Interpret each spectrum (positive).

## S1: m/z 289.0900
69.034/7 <C4H5O+>
71.049/4
81.034/12 <C5H5O+>
85.028/15 <C4H5O2+>
97.028/14 <C5H5O2+>
98.984/4
99.044/13 <C5H7O2+>
109.028/23 <C6H5O2+>
126.055/6
127.039/100 <C6H7O3+>
128.042/7
145.050/3
191.039/3
200.044/3
What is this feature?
Ion formula C12H17O8+; adduct and structure open. Observed at 20 s.

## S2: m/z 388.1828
69.034/22 <C4H5O+>
81.034/9 <C5H5O+>
85.028/74 <C4H5O2+>
97.028/55 <C5H5O2+>
99.044/15 <C5H7O2+>
109.028/30 <C6H5O2+>
127.039/100 <C6H7O3+>
145.050/63 <C6H9O4+>
173.045/33 <C7H9O5+>
182.977/18 <C3H3O9+>
191.055/46 <C7H11O6+>
194.977/10 <C4H3O9+>
224.987/9
266.998/8
Which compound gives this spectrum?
Ion C14H30NO11+, likely [M+NH4]+ of C14H26O11; structure open. Observed at 20 s.

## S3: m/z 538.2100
85.029/15 <C4H5O2+>
103.039/15 <C4H7O3+>
109.065/5 <C7H9O+>
127.039/29 <C6H7O3+>
137.060/21 <C8H9O2+>
145.050/14 <C6H9O4+>
163.060/6 <C6H11O5+>
165.055/42 <C9H9O3+>
197.081/100 <C10H13O4+>
198.084/5
249.157/15
267.118/5 <C21H15+>
279.084/6 <C14H15O6+>
303.085/6
Identity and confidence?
Ion C22H36NO14+, likely [M+NH4]+ of C22H32O14; structure open. Observed at 56 s.

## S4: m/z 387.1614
123.080/2
139.039/3 <C7H7O3+>
140.068/11
163.075/2 <C10H11O2+>
201.043/3
203.052/19 <C6H12NaO6+>
207.099/9 <C10H16NaO3+>
215.059/3
229.038/9
245.011/3
247.049/9
297.128/2
369.152/3 <C16H26NaO8+ (H2O lost)>
387.161/100 <C16H28NaO9+ precursor>
Which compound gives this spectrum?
Ion C16H28NaO9+, likely [M+Na]+ of C16H28O9; structure open. Observed at 66 s.

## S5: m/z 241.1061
95.049/48 <C6H7O+>
99.044/100 <C5H7O2+>
109.065/32 <C7H9O+>
123.080/43
135.080/49
163.075/33 <C10H11O2+ (C2H6O3 lost)>
177.091/50 <C11H13O2+ (CH2O2 + H2O lost)>
181.086/91 <C10H13O3+ (C2H4O2 lost)>
183.102/36 <C10H15O3+ (C2H2O2 lost)>
195.101/54 <C11H15O3+ (CH2O2 lost)>
205.086/34 <C12H13O3+ (2 H2O lost)>
223.097/53 <C12H15O4+ (H2O lost)>
223.132/34
241.106/72 <C12H17O5+ precursor>
Best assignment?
Ion formula C12H17O5+; adduct and structure open. Observed at 89 s.

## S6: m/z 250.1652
71.049/18 <C4H7O+>
81.070/39 <C6H9+>
109.065/26 <C7H9O+>
111.080/19 <C7H11O+>
127.112/27 <C8H15O+>
133.101/14
137.096/17
151.112/13 <C10H15O+ (CH9NO4 lost)>
155.107/48 <C9H15O2+ (C2H9NO3 lost)>
179.107/25 <C11H15O2+ (H9NO3 lost)>
197.117/100 <C11H17O3+ (2 H2O + NH3 lost)>
198.121/14
214.115/16
215.128/51 <C11H19O4+ (H2O + NH3 lost)>
Annotation?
Ion C11H24NO5+, likely [M+NH4]+ of C11H20O5; structure open. Observed at 92 s.

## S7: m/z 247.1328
95.049/78 <C6H7O+>
95.086/53 <C7H11+>
99.044/89 <C5H7O2+>
107.085/52 <C8H11+>
109.065/59 <C7H9O+>
119.086/61 <C9H11+>
123.080/84
149.096/57
155.107/56 <C9H15O2+ (C6H4O lost)>
159.081/53 <C11H11O+ (C4H8O2 lost)>
193.122/69 <C12H17O2+ (C3H2O lost)>
199.112/76 <C14H15O+ (CH4O2 lost)>
213.112/80
247.132/100 <C15H19O3+ precursor>
What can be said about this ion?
Ion formula C15H19O3+; adduct and structure open. Observed at 109 s.

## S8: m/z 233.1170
59.050/16 <C3H7O+>
71.049/14 <C4H7O+>
107.085/19 <C8H11+>
111.080/12 <C7H11O+>
125.096/16
145.065/24 <C10H9O+ (C4H8O2 lost)>
145.101/20 <C11H13+ (C3H4O3 lost)>
158.073/12
173.096/100 <C12H13O+ (C2H4O2 lost)>
174.100/16
187.112/30 <C13H15O+ (CH2O2 lost)>
201.091/33 <C13H13O2+ (CH4O lost)>
215.107/28 <C14H15O2+ (H2O lost)>
233.117/71 <C14H17O3+ precursor>
What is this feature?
Ion formula C14H17O3+; adduct and structure open. Observed at 123 s.

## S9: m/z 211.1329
71.049/26 <C4H7O+>
81.070/22 <C6H9+>
93.070/15 <C7H9+>
95.085/71 <C7H11+>
97.065/19 <C6H9O+>
109.101/17 <C8H13+>
121.065/17 <C8H9O+ (C4H10O2 lost)>
123.080/22
125.060/100 <C7H9O2+ (C5H10O lost)>
147.117/16 <C11H15+ (CH2O2 + H2O lost)>
165.127/38 <C11H17O+ (CH2O2 lost)>
175.112/18 <C12H15O+ (2 H2O lost)>
193.122/53 <C12H17O2+ (H2O lost)>
211.133/20 <C12H19O3+ precursor>
Identity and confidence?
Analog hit: 5-(6-Methyl-6-hydroxyheptyl)furan-2(5H)-one | CC(C)(O)CCCCCC1C=CC(=O)O1 | [M+H-H2O]+ | delta +15.9949 | +O. That gives C12H19O3+. The formula is firmer than the structure. Observed at 124 s.

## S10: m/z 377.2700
59.050/100 <C3H7O+>
71.049/24 <C4H7O+>
83.049/24 <C5H7O+>
93.070/30 <C7H9+>
95.086/27 <C7H11+>
99.044/36 <C5H7O2+>
107.086/32 <C8H11+>
109.065/32 <C7H9O+>
109.101/38 <C8H13+>
121.101/22
123.080/20
125.096/31
127.075/22 <C7H11O2+>
133.101/20
Best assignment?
Ion formula C23H37O4+; adduct and structure open. Observed at 153 s.

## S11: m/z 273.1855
99.044/26 <C5H7O2+>
107.086/16 <C8H11+>
121.101/18
133.101/15
135.080/17
135.117/20 <C10H15+>
145.101/52 <C11H13+>
157.101/18 <C12H13+>
169.086/18
173.133/42 <C13H17+>
197.133/24 <C15H17+ (C3H8O2 lost)>
215.143/100 <C15H19O+ (C3H6O lost)>
216.147/16
273.187/38 <C18H25O2+ precursor>
What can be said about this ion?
Ion formula C18H25O2+; adduct and structure open. This ion alone may not settle the call. Observed at 156 s.

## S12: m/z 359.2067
59.050/68 <C3H7O+>
69.070/32 <C5H9+>
71.049/55 <C4H7O+>
81.070/26 <C6H9+>
83.086/49 <C6H11+>
97.065/27 <C6H9O+>
97.101/50 <C7H13+>
99.044/50 <C5H7O2+>
107.086/64 <C8H11+>
109.065/28 <C7H9O+>
125.060/29 <C7H9O2+>
125.096/100
143.070/49 <C7H11O3+>
143.107/65 <C8H15O2+>
Best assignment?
Ion C18H31O7+, likely [M+H]+ of C18H30O7; structure open. Observed at 157 s.

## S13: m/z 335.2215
81.070/18 <C6H9+>
83.086/30 <C6H11+>
85.065/17 <C5H9O+>
93.070/19 <C7H9+>
95.085/20 <C7H11+>
99.044/25 <C5H7O2+>
107.085/21 <C8H11+>
109.065/17 <C7H9O+>
111.080/26 <C7H11O+>
119.086/14 <C9H11+>
123.080/19
125.096/33
129.091/100 <C7H13O2+>
335.220/49 <C20H31O4+ precursor>
Best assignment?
Ion formula probably C20H31O4+. Observed at 185 s.

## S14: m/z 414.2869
71.049/17 <C4H7O+>
81.070/20 <C6H9+>
93.070/20 <C7H9+>
95.086/19 <C7H11+>
97.101/25 <C7H13+>
99.044/23 <C5H7O2+>
107.085/23 <C8H11+>
109.101/15 <C8H13+>
123.080/16
125.096/40
183.138/41 <C11H19O2+>
189.112/14 <C9H17O4+>
209.117/100 <C12H17O3+>
379.249/41 <C22H35O5+ (H2O + NH3 lost)>
Best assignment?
Ion C22H40NO6+, likely [M+NH4]+ of C22H36O6; structure open. Observed at 201 s.

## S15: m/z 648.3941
81.070/19 <C6H9+>
83.086/20 <C6H11+>
93.070/21 <C7H9+>
95.086/20 <C7H11+>
97.101/44 <C7H13+>
107.086/30 <C8H11+>
121.101/31
125.096/75
163.112/24 <C11H15O+>
189.112/56 <C9H17O4+>
227.128/100 <C12H19O4+>
245.138/51 <C12H21O5+>
369.227/36 <C20H33O6+>
387.238/24 <C20H35O7+>
What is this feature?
Ion C32H58NO12+, likely [M+NH4]+ of C32H54O12; structure open. Observed at 212 s.

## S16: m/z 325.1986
67.055/9 <C5H7+>
71.086/34 <C5H11+>
81.070/15 <C6H9+>
93.070/11 <C7H9+>
95.086/20 <C7H11+>
99.044/9 <C5H7O2+>
99.080/41 <C6H11O+>
107.086/10 <C8H11+>
109.101/18 <C8H13+>
121.101/8
125.096/9
137.096/8
155.107/10 <C9H15O2+>
325.199/100 <C16H30NaO5+ precursor>
Identity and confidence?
Ion formula C16H30NaO5+; adduct and structure open. This ion alone may not settle the call. Observed at 222 s.

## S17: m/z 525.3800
71.049/55 <C4H7O+>
81.070/57 <C6H9+>
93.070/57 <C7H9+>
95.086/63 <C7H11+>
99.044/51 <C5H7O2+>
107.086/94 <C8H11+>
109.101/71 <C8H13+>
121.101/51
125.096/100
127.112/100 <C8H15O+>
133.101/53
143.107/51 <C8H15O2+>
155.107/66 <C9H15O2+>
221.154/52 <C14H21O2+>
What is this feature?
Ion C30H53O7+, likely [M+H]+ of C30H52O7; structure open. Likely class: Prenol lipids. Observed at 225 s.

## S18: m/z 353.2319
67.055/39 <C5H7+>
71.086/42 <C5H11+>
81.070/73 <C6H9+>
93.070/65 <C7H9+>
95.086/78 <C7H11+>
99.044/45 <C5H7O2+>
99.080/49 <C6H11O+>
103.075/100 <C5H11O2+>
107.086/57 <C8H11+>
109.101/52 <C8H13+>
121.101/50
123.081/38
125.096/37
353.230/38 <C20H33O5+ precursor>
What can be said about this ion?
Ion C20H33O5+, likely [M+H]+ of C20H32O5; structure open. Observed at 226 s.

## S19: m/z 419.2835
59.050/5 <C3H7O+>
81.070/6 <C6H9+>
93.070/6 <C7H9+>
95.086/7 <C7H11+>
97.101/5 <C7H13+>
99.080/7 <C6H11O+>
107.086/7 <C8H11+>
109.101/5 <C8H13+>
111.080/5 <C7H11O+>
119.086/5 <C9H11+>
125.096/11
189.112/5 <C9H17O4+>
227.128/6 <C12H19O4+>
419.283/100 <C25H39O5+ precursor>
What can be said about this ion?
Ion formula C25H39O5+; adduct and structure open. Observed at 230 s.

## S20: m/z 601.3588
81.070/32 <C6H9+>
83.086/26 <C6H11+>
93.070/24 <C7H9+>
95.085/26 <C7H11+>
97.101/50 <C7H13+>
107.086/38 <C8H11+>
109.101/25 <C8H13+>
123.117/26 <C9H15+>
125.096/87
133.101/32
153.091/23
189.112/54 <C9H17O4+>
227.128/100 <C12H19O4+>
413.254/32 <C22H37O7+>
What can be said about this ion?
Ion formula C31H53O11+; adduct and structure open. This ion alone may not settle the call. Observed at 233 s.

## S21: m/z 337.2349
71.086/26 <C5H11+>
81.070/28 <C6H9+>
93.070/31 <C7H9+>
95.086/28 <C7H11+>
99.080/24 <C6H11O+>
107.085/26 <C8H11+>
109.065/18 <C7H9O+>
109.101/20 <C8H13+>
111.080/20 <C7H11O+>
121.101/17
123.080/22
125.096/19
133.101/17
337.235/100 <C20H33O4+ precursor>
What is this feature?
Ion formula C20H33O4+; adduct and structure open. Observed at 233 s.

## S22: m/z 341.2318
67.055/34 <C5H7+>
71.049/40 <C4H7O+>
71.086/46 <C5H11+>
81.070/54 <C6H9+>
93.070/44 <C7H9+>
95.086/100 <C7H11+>
99.044/32
99.080/83 <C6H11O+>
107.086/45 <C8H11+>
109.101/45 <C8H13+>
121.101/39
125.096/41
153.091/39
165.128/33 <C11H17O+>
Identity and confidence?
Level 3: related to FA 18:3;O, with +CH2O2 (+46.0055 Da). Likely C19H32O5, observed as [M+H]+. The scaffold is a hypothesis. Observed at 234 s.

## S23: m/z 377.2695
81.070/47 <C6H9+>
85.065/55 <C5H9O+>
93.070/52 <C7H9+>
95.086/84 <C7H11+>
99.044/47 <C5H7O2+>
99.080/47 <C6H11O+>
107.086/72 <C8H11+>
109.065/45 <C7H9O+>
109.101/51 <C8H13+>
121.101/47
123.080/50
125.096/100
127.112/63 <C8H15O+>
133.101/45
What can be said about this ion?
Ion formula probably C23H37O4+. This ion alone may not settle the call. Observed at 237 s.

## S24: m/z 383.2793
67.055/29 <C5H7+>
71.086/69 <C5H11+>
81.070/48 <C6H9+>
93.070/39 <C7H9+>
95.086/64 <C7H11+>
99.080/76 <C6H11O+>
107.086/36 <C8H11+>
109.101/43 <C8H13+>
121.101/32
125.096/33
237.185/46 <C15H25O2+>
319.263/54 <C21H35O2+ (CH2O2 + H2O lost)>
347.258/100 <C22H35O3+ (2 H2O lost)>
365.269/72 <C22H37O4+ (H2O lost)>
What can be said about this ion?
Ion formula probably C22H39O5+. Observed at 247 s.

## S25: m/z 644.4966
57.070/43 <C4H9+>
69.070/6 <C5H9+>
71.086/37 <C5H11+>
73.065/8 <C4H9O+>
83.086/5 <C6H11+>
85.101/28 <C6H13+>
87.044/9 <C4H7O2+>
89.060/100 <C4H9O2+>
97.101/6 <C7H13+>
99.117/6 <C7H15+>
111.117/6 <C8H15+>
117.091/8 <C6H13O2+>
133.086/59
177.112/17 <C8H17O4+>
Annotation?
Level 3: related to the [M+NH4]+ ion of Polidocanol, CCCCCCCCCCCCOCCOCCOCCOCCOCCOCCOCCOCCOCCO, with +C2H4O (+44.0262 Da). Likely C32H66O11, observed as [M+NH4]+. The scaffold is a hypothesis. Observed at 261 s.

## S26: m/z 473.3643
57.070/52 <C4H9+>
69.070/64 <C5H9+>
71.086/50 <C5H11+>
81.070/92 <C6H9+>
93.070/68 <C7H9+>
95.049/48 <C6H7O+>
95.085/100 <C7H11+>
97.065/72 <C6H9O+>
107.085/69 <C8H11+>
109.101/79 <C8H13+>
121.101/81
125.096/52
133.101/57
147.117/49 <C11H15+>
What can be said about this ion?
Ion formula C30H49O4+; adduct and structure open. Observed at 290 s.

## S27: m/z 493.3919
81.070/76 <C6H9+>
93.070/59 <C7H9+>
95.085/77 <C7H11+>
107.086/97 <C8H11+>
109.101/100 <C8H13+>
121.101/69
125.096/53
127.112/55 <C8H15O+>
133.101/59
135.117/64 <C10H15+>
147.117/68 <C11H15+>
149.133/60 <C11H17+>
177.164/51 <C13H21+>
363.172/69
Annotation?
Ion C30H53O5+, likely [M+H]+ of C30H52O5; structure open. Likely class: Prenol lipids. Observed at 319 s.

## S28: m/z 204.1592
60.045/8
81.070/14 <C6H9+>
85.028/4 <C4H5O2+>
95.085/13 <C7H11+>
97.065/60 <C6H9O+>
123.080/21
128.951/4
141.091/100 <C8H13O2+ (C2H9NO lost)>
145.101/8
149.024/4
158.081/7
163.940/10
181.951/4
187.096/9
Which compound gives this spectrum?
Ion C10H22NO3+, likely [M+NH4]+ of C10H18O3; structure open. Observed at 509 s.

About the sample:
Organism or sample type: Homo sapiens
MS platform: Q Exactive
Extract: ethanol-water (9:1)
Time: day 3
Method: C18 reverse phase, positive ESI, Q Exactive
Material: oral cavity swab
Keywords: SEED, untargeted metabolomics, fecal
